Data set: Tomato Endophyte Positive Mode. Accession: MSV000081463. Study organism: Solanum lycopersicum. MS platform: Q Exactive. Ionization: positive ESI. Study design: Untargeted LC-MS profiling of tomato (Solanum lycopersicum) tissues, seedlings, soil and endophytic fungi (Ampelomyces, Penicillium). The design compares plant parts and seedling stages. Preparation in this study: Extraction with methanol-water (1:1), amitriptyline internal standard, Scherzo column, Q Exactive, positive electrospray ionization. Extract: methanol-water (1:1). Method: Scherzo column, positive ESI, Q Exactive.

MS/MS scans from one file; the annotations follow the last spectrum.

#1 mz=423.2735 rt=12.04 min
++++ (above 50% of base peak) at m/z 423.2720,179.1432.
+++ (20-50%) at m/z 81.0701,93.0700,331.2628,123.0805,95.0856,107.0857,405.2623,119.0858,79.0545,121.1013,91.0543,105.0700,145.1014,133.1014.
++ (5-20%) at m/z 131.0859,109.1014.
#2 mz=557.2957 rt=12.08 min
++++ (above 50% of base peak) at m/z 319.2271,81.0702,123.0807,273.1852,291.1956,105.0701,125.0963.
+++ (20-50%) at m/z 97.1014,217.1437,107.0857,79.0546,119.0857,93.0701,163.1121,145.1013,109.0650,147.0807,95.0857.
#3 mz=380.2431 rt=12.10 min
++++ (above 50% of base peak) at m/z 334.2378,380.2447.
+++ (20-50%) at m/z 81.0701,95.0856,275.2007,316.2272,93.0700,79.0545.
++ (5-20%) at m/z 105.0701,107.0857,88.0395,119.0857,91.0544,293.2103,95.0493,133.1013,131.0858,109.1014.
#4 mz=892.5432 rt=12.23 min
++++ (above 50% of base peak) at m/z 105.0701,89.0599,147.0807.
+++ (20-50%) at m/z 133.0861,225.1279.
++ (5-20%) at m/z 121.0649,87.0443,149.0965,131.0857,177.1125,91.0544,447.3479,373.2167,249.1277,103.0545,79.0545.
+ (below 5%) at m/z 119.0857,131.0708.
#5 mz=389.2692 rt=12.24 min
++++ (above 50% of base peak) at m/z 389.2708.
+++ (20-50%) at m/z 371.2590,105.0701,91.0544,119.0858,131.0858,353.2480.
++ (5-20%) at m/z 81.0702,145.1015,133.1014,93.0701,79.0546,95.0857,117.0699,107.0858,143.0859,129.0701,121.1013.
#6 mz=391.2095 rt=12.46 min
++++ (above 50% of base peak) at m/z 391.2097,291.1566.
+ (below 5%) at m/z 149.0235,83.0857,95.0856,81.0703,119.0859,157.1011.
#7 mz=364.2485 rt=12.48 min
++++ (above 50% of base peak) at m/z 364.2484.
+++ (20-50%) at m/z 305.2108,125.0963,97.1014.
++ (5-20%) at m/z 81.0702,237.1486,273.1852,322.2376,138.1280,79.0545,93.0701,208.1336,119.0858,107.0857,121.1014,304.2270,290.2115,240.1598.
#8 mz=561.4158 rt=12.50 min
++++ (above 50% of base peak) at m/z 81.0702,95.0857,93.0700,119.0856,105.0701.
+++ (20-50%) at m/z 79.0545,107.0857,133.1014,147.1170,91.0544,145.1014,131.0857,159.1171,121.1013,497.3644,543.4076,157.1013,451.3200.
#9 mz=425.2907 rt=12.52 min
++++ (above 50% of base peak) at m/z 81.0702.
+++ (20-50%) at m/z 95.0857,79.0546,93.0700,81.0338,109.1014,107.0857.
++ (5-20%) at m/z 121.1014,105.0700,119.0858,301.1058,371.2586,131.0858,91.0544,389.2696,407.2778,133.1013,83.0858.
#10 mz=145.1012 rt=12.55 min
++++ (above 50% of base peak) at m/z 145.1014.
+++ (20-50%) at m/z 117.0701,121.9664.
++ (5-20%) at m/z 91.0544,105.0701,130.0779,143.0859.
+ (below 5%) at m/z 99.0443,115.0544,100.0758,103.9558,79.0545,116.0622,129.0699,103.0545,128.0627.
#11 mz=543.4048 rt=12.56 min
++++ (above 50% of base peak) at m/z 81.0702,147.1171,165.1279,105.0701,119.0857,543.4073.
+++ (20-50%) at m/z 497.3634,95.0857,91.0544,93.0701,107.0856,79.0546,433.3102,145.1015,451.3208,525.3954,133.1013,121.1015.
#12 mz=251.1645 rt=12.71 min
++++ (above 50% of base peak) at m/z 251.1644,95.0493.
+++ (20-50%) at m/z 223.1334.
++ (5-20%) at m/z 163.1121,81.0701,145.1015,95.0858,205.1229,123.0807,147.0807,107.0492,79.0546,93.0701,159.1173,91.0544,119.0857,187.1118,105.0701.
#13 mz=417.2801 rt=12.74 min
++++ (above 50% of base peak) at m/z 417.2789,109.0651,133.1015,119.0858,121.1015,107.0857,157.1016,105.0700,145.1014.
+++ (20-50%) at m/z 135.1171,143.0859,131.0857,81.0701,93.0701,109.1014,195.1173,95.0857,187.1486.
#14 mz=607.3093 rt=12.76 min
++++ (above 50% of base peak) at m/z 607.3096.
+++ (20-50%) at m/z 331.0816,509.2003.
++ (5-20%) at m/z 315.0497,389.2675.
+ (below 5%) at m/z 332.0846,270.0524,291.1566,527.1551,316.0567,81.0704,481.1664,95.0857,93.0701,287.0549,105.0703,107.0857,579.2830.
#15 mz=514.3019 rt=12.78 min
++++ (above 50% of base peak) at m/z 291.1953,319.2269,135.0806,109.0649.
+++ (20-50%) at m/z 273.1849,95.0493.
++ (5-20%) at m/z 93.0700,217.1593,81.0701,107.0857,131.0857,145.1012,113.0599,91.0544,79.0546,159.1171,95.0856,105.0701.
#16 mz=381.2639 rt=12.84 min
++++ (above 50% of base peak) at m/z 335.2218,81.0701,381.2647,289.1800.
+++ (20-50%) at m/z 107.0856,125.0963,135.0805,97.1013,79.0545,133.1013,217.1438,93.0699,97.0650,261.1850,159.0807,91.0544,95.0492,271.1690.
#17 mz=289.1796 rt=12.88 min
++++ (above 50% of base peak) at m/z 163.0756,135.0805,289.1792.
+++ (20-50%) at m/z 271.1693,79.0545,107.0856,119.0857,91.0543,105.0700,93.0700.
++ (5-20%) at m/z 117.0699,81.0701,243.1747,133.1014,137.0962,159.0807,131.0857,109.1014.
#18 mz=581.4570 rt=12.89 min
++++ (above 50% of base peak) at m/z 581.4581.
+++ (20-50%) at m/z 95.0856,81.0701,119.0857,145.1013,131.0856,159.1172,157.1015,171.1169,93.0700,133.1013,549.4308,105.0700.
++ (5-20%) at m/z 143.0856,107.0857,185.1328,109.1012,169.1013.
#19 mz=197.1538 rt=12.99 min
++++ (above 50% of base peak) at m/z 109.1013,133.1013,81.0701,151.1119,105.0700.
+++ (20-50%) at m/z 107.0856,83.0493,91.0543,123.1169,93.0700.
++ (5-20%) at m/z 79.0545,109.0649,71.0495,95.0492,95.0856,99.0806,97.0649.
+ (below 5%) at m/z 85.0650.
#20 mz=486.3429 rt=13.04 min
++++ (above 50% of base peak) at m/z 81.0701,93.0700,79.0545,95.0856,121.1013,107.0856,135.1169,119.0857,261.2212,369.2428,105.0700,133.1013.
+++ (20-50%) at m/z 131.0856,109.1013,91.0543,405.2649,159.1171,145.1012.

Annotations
1 (423.2735): No annotation.
2 (557.2957): Ion formula C28H45O11+; adduct and structure open. Confidence 0.94.
Peaks:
- 319.2271 C20H31O3+
- 291.1956 C18H27O3+
- 273.1852 C18H25O2+
- 217.1437 C11H21O4+
- 163.1121 C11H15O+
- 147.0807 C10H11O+
- 145.1013 C11H13+
- 125.0963 C8H13O+
- 123.0807 C8H11O+
- 119.0857 C9H11+
- 109.0650 C7H9O+
- 107.0857 C8H11+
- 105.0701 C8H9+
- 97.1014 C7H13+
- 95.0857 C7H11+
- 93.0701 C7H9+
- 81.0702 C6H9+
- 79.0546 C6H7+
3 (380.2431): Ion formula C21H34NO5+; adduct and structure open. Confidence 1.00.
Peaks:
- 380.2447 precursor
- 334.2378 C20H32NO3+ (CH2O2 lost)
- 316.2272 C20H30NO2+ (CH2O2 + H2O lost)
- 293.2103 C18H29O3+ (C3H5NO2 lost)
- 275.2007 C18H27O2+
- 133.1013 C10H13+
- 131.0858 C10H11+
- 119.0857 C9H11+
- 109.1014 C8H13+
- 107.0857 C8H11+
- 105.0701 C8H9+
- 95.0856 C7H11+
- 95.0493 C6H7O+
- 93.0700 C7H9+
- 91.0544 C7H7+
- 88.0395 C3H6NO2+
- 81.0701 C6H9+
- 79.0545 C6H7+
4 (892.5432): C48H78NO14+; most likely C48H74O14 as [M+NH4]+. No structure assigned.
Peaks:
- 447.3479 C28H47O4+
- 373.2167 C26H29O2+
- 249.1277 C18H17O+
- 225.1279 C16H17O+
- 149.0965 C10H13O+
- 147.0807 C10H11O+
- 131.0857 C10H11+
- 131.0708 C6H11O3+
- 121.0649 C8H9O+
- 119.0857 C9H11+
- 105.0701 C8H9+
- 103.0545 C8H7+
- 91.0544 C7H7+
- 87.0443 C4H7O2+
- 79.0545 C6H7+
Chance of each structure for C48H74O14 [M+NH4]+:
- CC(c1ccccc1)c1ccc(OCCOCCOCCOCCOCCOCCOCCOCCOCCOCCOCCOCCOCCO)c(C(C)c2ccccc2)c1, p=0.30
- other, p=0.70
5 (389.2692): C24H37O4+; most likely C24H40O6 as [M+H-2H2O]+. No structure assigned.
Peaks:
- 389.2708 precursor
- 371.2590 C24H35O3+ (H2O lost)
- 353.2480 C24H33O2+ (2 H2O lost)
- 145.1015 C11H13+
- 143.0859 C11H11+
- 133.1014 C10H13+
- 131.0858 C10H11+
- 129.0701 C10H9+
- 121.1013 C9H13+
- 119.0858 C9H11+
- 117.0699 C9H9+
- 107.0858 C8H11+
- 105.0701 C8H9+
- 95.0857 C7H11+
- 93.0701 C7H9+
- 91.0544 C7H7+
- 81.0702 C6H9+
- 79.0546 C6H7+
Chance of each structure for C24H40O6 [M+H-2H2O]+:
- alpha-Phocaecholic acid, CC(CC(O)C(=O)O)C1CCC2C3C(O)CC4CC(O)CCC4(C)C3CC(O)C12C, p=0.25
- other, p=0.75
6 (391.2095): Level 3: related to the [M+Na]+ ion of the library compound, CC=C(C)C(=O)OC1CC2(C)OC2C(OC(C)=O)C2(C)CCC(O)(C(C)C)C12, with -C2H2 (-26.0157 Da). 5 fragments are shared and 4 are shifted. Ion C20H32NaO6+, neutral C20H32O6. Treat the relationship as a lead only.
Peaks:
- 391.2097 precursor
- 291.1566 C15H24NaO4+
- 119.0859 C9H11+
- 83.0857 C6H11+
- 81.0703 C6H9+
7 (364.2485): Ion formula C21H34NO4+; adduct and structure open.
Peaks:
- 364.2484 precursor
- 322.2376 C19H32NO3+ (C2H2O lost)
- 305.2108 C19H29O3+ (C2H5NO lost)
- 304.2270 C19H30NO2+ (C2H4O2 lost)
- 290.2115 C18H28NO2+ (C3H6O2 lost)
- 273.1852 C18H25O2+ (C3H9NO2 lost)
- 240.1598 C13H22NO3+
- 237.1486 C14H21O3+
- 208.1336 C12H18NO2+
- 138.1280 C9H16N+
- 125.0963 C8H13O+
- 121.1014 C9H13+
- 119.0858 C9H11+
- 107.0857 C8H11+
- 97.1014 C7H13+
- 93.0701 C7H9+
- 81.0702 C6H9+
- 79.0545 C6H7+
8 (561.4158): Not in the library, but it fragments like Gymnemagenin (CC1(C)CC2C3=CCC4C5(C)CCC(O)C(C)(CO)C5CCC4(C)C3(C)CC(O)C2(CO)C(O)C1O) offset by +54.0470 = +C4H6. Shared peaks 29, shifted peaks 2. Likely C34H56O6, observed as [M+H]+. The scaffold is a hypothesis.
Peaks:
- 159.1171 C12H15+
- 157.1013 C12H13+
- 147.1170 C11H15+
- 145.1014 C11H13+
- 133.1014 C10H13+
- 131.0857 C10H11+
- 121.1013 C9H13+
- 119.0856 C9H11+
- 107.0857 C8H11+
- 105.0701 C8H9+
- 95.0857 C7H11+
- 93.0700 C7H9+
- 91.0544 C7H7+
- 81.0702 C6H9+
- 79.0545 C6H7+
9 (425.2907): C24H41O6+; most likely C24H40O6 as [M+H]+. No structure assigned. Confidence 0.79.
Peaks:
- 407.2778 C24H39O5+ (H2O lost)
- 389.2696 C24H37O4+ (2 H2O lost)
- 371.2586 C24H35O3+ (3 H2O lost)
- 133.1013 C10H13+
- 131.0858 C10H11+
- 121.1014 C9H13+
- 119.0858 C9H11+
- 109.1014 C8H13+
- 107.0857 C8H11+
- 105.0700 C8H9+
- 95.0857 C7H11+
- 93.0700 C7H9+
- 91.0544 C7H7+
- 83.0858 C6H11+
- 81.0702 C6H9+
- 81.0338 C5H5O+
- 79.0546 C6H7+
10 (145.1012): Ion formula C11H13+; adduct and structure open. Possibly formed in the source. Confidence 1.00. May be an in-source fragment of 8.
Peaks:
- 145.1014 precursor
- 130.0779 C10H10+•
- 129.0699 C10H9+ (CH4 lost)
- 117.0701 C9H9+ (C2H4 lost)
- 115.0544 C9H7+ (C2H6 lost)
- 105.0701 C8H9+ (C3H4 lost)
- 91.0544 C7H7+ (C4H6 lost)
- 79.0545 C6H7+ (C5H6 lost)
11 (543.4048): Ion formula C34H55O5+; adduct and structure open. Co-elutes with 8, which gives this ion as a fragment: possibly formed in the source.
Peaks:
- 543.4073 precursor
- 525.3954 C34H53O4+ (H2O lost)
- 497.3634 C32H49O4+ (C2H6O lost)
- 165.1279 C11H17O+
- 147.1171 C11H15+
- 145.1015 C11H13+
- 133.1013 C10H13+
- 121.1015 C9H13+
- 119.0857 C9H11+
- 107.0856 C8H11+
- 105.0701 C8H9+
- 95.0857 C7H11+
- 93.0701 C7H9+
- 91.0544 C7H7+
- 81.0702 C6H9+
- 79.0546 C6H7+
12 (251.1645): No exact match. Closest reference: FA 18:3;O2 ([M+H-H2O]+ 293.2111), shifted by -42.0470 (-C3H6). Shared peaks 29, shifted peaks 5. That gives C15H23O3+. The formula is firmer than the structure.
Peaks:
- 251.1644 precursor
- 223.1334 C13H19O3+ (C2H4 lost)
- 205.1229 C13H17O2+ (C2H6O lost)
- 187.1118 C13H15O+ (C2H8O2 lost)
- 163.1121 C11H15O+ (C4H8O2 lost)
- 159.1173 C12H15+ (C3H8O3 lost)
- 147.0807 C10H11O+
- 145.1015 C11H13+
- 123.0807 C8H11O+
- 119.0857 C9H11+
- 107.0492 C7H7O+
- 105.0701 C8H9+
- 95.0858 C7H11+
- 95.0493 C6H7O+
- 93.0701 C7H9+
- 91.0544 C7H7+
- 81.0701 C6H9+
- 79.0546 C6H7+
13 (417.2801): Ion formula probably C29H37O2+. Confidence 0.77.
Peaks:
- 417.2789 precursor
- 195.1173 C15H15+
- 187.1486 C14H19+
- 157.1016 C12H13+
- 145.1014 C11H13+
- 143.0859 C11H11+
- 135.1171 C10H15+
- 133.1015 C10H13+
- 131.0857 C10H11+
- 121.1015 C9H13+
- 119.0858 C9H11+
- 109.1014 C8H13+
- 109.0651 C7H9O+
- 107.0857 C8H11+
- 105.0700 C8H9+
- 95.0857 C7H11+
- 93.0701 C7H9+
- 81.0701 C6H9+
14 (607.3093): No annotation.
15 (514.3019): Ion formula C26H44NO9+; adduct and structure open. Confidence 0.98.
Peaks:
- 319.2269 C20H31O3+
- 291.1953 C18H27O3+
- 273.1849 C18H25O2+
- 217.1593 C15H21O+
- 159.1171 C12H15+
- 145.1012 C11H13+
- 135.0806 C9H11O+
- 131.0857 C10H11+
- 113.0599 C6H9O2+
- 109.0649 C7H9O+
- 107.0857 C8H11+
- 105.0701 C8H9+
- 95.0856 C7H11+
- 95.0493 C6H7O+
- 93.0700 C7H9+
- 91.0544 C7H7+
- 81.0701 C6H9+
- 79.0546 C6H7+
16 (381.2639): Ion formula C22H37O5+; adduct and structure open.
Peaks:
- 381.2647 precursor
- 335.2218 C20H31O4+ (C2H6O lost)
- 261.1850 C17H25O2+
- 217.1438 C11H21O4+
- 159.0807 C11H11O+
- 135.0805 C9H11O+
- 133.1013 C10H13+
- 125.0963 C8H13O+
- 107.0856 C8H11+
- 97.1013 C7H13+
- 97.0650 C6H9O+
- 95.0492 C6H7O+
- 93.0699 C7H9+
- 91.0544 C7H7+
- 81.0701 C6H9+
- 79.0545 C6H7+
17 (289.1796): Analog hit: FA 18:4+1O | CCC=CCC1C(=O)C=CC1CCCCCCCC(=O)O | [M+H-H2O]+ | delta +13.9793 | +O -H2. (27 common, 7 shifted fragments) That gives C18H25O3+. The scaffold is a hypothesis. Possibly an in-source product of 16.
Peaks:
- 289.1792 precursor
- 271.1693 C18H23O2+ (H2O lost)
- 163.0756 C10H11O2+
- 159.0807 C11H11O+
- 135.0805 C9H11O+
- 133.1014 C10H13+
- 131.0857 C10H11+
- 119.0857 C9H11+
- 117.0699 C9H9+
- 109.1014 C8H13+
- 107.0856 C8H11+
- 105.0700 C8H9+
- 93.0700 C7H9+
- 91.0543 C7H7+
- 81.0701 C6H9+
- 79.0545 C6H7+
18 (581.4570): Ion formula C38H61O4+; adduct and structure open. Confidence 0.93.
Peaks:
- 581.4581 precursor
- 549.4308 C37H57O3+ (CH4O lost)
- 185.1328 C14H17+
- 171.1169 C13H15+
- 169.1013 C13H13+
- 159.1172 C12H15+
- 157.1015 C12H13+
- 145.1013 C11H13+
- 143.0856 C11H11+
- 133.1013 C10H13+
- 131.0856 C10H11+
- 119.0857 C9H11+
- 109.1012 C8H13+
- 107.0857 C8H11+
- 105.0700 C8H9+
- 95.0856 C7H11+
- 93.0700 C7H9+
- 81.0701 C6H9+
19 (197.1538): Ion formula C12H21O2+; adduct and structure open.
Peaks:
- 151.1119 C10H15O+ (C2H6O lost)
- 133.1013 C10H13+ (C2H8O2 lost)
- 123.1169 C9H15+ (C3H6O2 lost)
- 109.1013 C8H13+ (C4H8O2 lost)
- 109.0649 C7H9O+ (C5H12O lost)
- 107.0856 C8H11+ (C4H10O2 lost)
- 105.0700 C8H9+ (C4H12O2 lost)
- 99.0806 C6H11O+ (C6H10O lost)
- 97.0649 C6H9O+
- 95.0856 C7H11+
- 95.0492 C6H7O+
- 93.0700 C7H9+
- 91.0543 C7H7+
- 85.0650 C5H9O+
- 83.0493 C5H7O+
- 81.0701 C6H9+
- 79.0545 C6H7+
- 71.0495 C4H7O+
20 (486.3429): C26H48NO7+; most likely C26H44O7 as [M+NH4]+. No structure assigned.
Peaks:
- 405.2649 C24H37O5+ (C2H11NO2 lost)
- 369.2428 C24H33O3+
- 261.2212 C18H29O+
- 159.1171 C12H15+
- 145.1012 C11H13+
- 135.1169 C10H15+
- 133.1013 C10H13+
- 131.0856 C10H11+
- 121.1013 C9H13+
- 119.0857 C9H11+
- 109.1013 C8H13+
- 107.0856 C8H11+
- 105.0700 C8H9+
- 95.0856 C7H11+
- 93.0700 C7H9+
- 91.0543 C7H7+
- 81.0701 C6H9+
- 79.0545 C6H7+
Chance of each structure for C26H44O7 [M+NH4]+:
- CCC=CCC=CCC=CCCCCCCCC(=O)OCC1OC(OCC)C(O)C(O)C1O, p=0.48
- other, p=0.52
